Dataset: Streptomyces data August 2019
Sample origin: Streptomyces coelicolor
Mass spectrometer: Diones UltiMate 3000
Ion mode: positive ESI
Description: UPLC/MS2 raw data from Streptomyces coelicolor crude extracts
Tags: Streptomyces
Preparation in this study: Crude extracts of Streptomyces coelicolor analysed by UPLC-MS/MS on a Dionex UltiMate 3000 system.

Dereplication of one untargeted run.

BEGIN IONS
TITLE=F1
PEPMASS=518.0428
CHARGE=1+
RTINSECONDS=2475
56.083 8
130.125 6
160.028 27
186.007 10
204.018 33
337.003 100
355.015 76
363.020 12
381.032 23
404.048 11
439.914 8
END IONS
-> Unassigned.

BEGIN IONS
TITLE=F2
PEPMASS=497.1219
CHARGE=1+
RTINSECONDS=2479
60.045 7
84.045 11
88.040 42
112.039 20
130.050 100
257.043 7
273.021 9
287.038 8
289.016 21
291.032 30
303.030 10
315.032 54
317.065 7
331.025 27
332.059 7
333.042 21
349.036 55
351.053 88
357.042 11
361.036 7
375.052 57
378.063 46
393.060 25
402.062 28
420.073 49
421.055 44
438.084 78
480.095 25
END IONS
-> Ion formula C21H25N2O10S+; adduct and structure open. Another ion of the same compound would help confirm this. Estimated probability 0.96.
Peaks: m/z 84.045 C4H6NO+; m/z 88.040 C3H6NO2+; m/z 112.039 C5H6NO2+; m/z 130.050 C5H8NO3+; m/z 273.021 C14H9O4S+; m/z 287.038 C15H11O4S+; m/z 289.016 C14H9O5S+; m/z 291.032 C14H11O5S+; m/z 303.030 C15H11O5S+; m/z 315.032 C16H11O5S+; m/z 331.025 C16H11O6S+; m/z 333.042 C16H13O6S+; m/z 349.036 C16H13O7S+; m/z 351.053 C16H15O7S+; m/z 357.042 C18H13O6S+; m/z 361.036 C17H13O7S+; m/z 375.052 C18H15O7S+; m/z 378.063 C17H16NO7S+; m/z 393.060 C13H17N2O10S+; m/z 402.062 C19H16NO7S+ (loss of C2H9NO3); m/z 420.073 C19H18NO8S+ (loss of C2H7NO2); m/z 438.084 C19H20NO9S+ (loss of C2H5NO); m/z 480.095 C21H22NO10S+ (loss of NH3)

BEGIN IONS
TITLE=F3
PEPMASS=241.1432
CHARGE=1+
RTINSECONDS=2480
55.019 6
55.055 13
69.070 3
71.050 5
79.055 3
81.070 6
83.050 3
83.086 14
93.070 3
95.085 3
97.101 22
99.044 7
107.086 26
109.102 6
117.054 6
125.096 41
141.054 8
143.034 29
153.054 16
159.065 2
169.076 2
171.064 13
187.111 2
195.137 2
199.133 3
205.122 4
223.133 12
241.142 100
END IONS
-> Ion formula C13H21O4+; adduct and structure open. Estimated probability 0.99.
Peaks: m/z 55.019 C3H3O+; m/z 55.055 C4H7+; m/z 69.070 C5H9+; m/z 71.050 C4H7O+; m/z 79.055 C6H7+; m/z 81.070 C6H9+; m/z 83.050 C5H7O+; m/z 83.086 C6H11+; m/z 93.070 C7H9+; m/z 95.085 C7H11+; m/z 97.101 C7H13+; m/z 99.044 C5H7O2+; m/z 107.086 C8H11+; m/z 109.102 C8H13+; m/z 117.054 C5H9O3+; m/z 125.096 C8H13O+; m/z 141.054 C7H9O3+; m/z 143.034 C6H7O4+ (loss of C7H14); m/z 153.054 C8H9O3+ (loss of C5H12O); m/z 159.065 C7H11O4+ (loss of C6H10); m/z 171.064 C8H11O4+ (loss of C5H10); m/z 187.111 C13H15O+ (loss of 3 H2O); m/z 195.137 C12H19O2+ (loss of CH2O2); m/z 199.133 C11H19O3+ (loss of C2H2O); m/z 205.122 C13H17O2+ (loss of 2 H2O); m/z 223.133 C13H19O3+ (loss of H2O); m/z 241.142 C13H21O4+ precursor

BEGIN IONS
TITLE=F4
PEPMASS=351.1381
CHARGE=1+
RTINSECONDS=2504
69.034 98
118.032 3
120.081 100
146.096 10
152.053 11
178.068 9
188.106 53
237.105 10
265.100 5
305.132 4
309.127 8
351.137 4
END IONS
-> C17H23N2O4S+; most likely C17H22N2O4S as [M+H]+. No structure assigned. Class: Carboxylic acids and derivatives. Estimated probability 0.92.
Peaks: m/z 69.034 C4H5O+; m/z 120.081 C8H10N+; m/z 146.096 C10H12N+; m/z 152.053 C8H10NS+; m/z 178.068 C10H12NS+; m/z 188.106 C12H14NO+; m/z 237.105 C12H17N2OS+; m/z 265.100 C13H17N2O2S+ (loss of C4H6O2); m/z 305.132 C16H21N2O2S+ (loss of CH2O2); m/z 309.127 C15H21N2O3S+ (loss of C2H2O); m/z 351.137 C17H23N2O4S+ precursor

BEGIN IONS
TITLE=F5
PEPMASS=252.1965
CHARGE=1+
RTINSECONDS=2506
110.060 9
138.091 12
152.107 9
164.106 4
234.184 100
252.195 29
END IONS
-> Ion formula C15H26NO2+; adduct and structure open. Estimated probability 1.00.
Peaks: m/z 110.060 C6H8NO+; m/z 138.091 C8H12NO+; m/z 152.107 C9H14NO+; m/z 234.184 C15H24NO+ (loss of H2O); m/z 252.195 C15H26NO2+ precursor
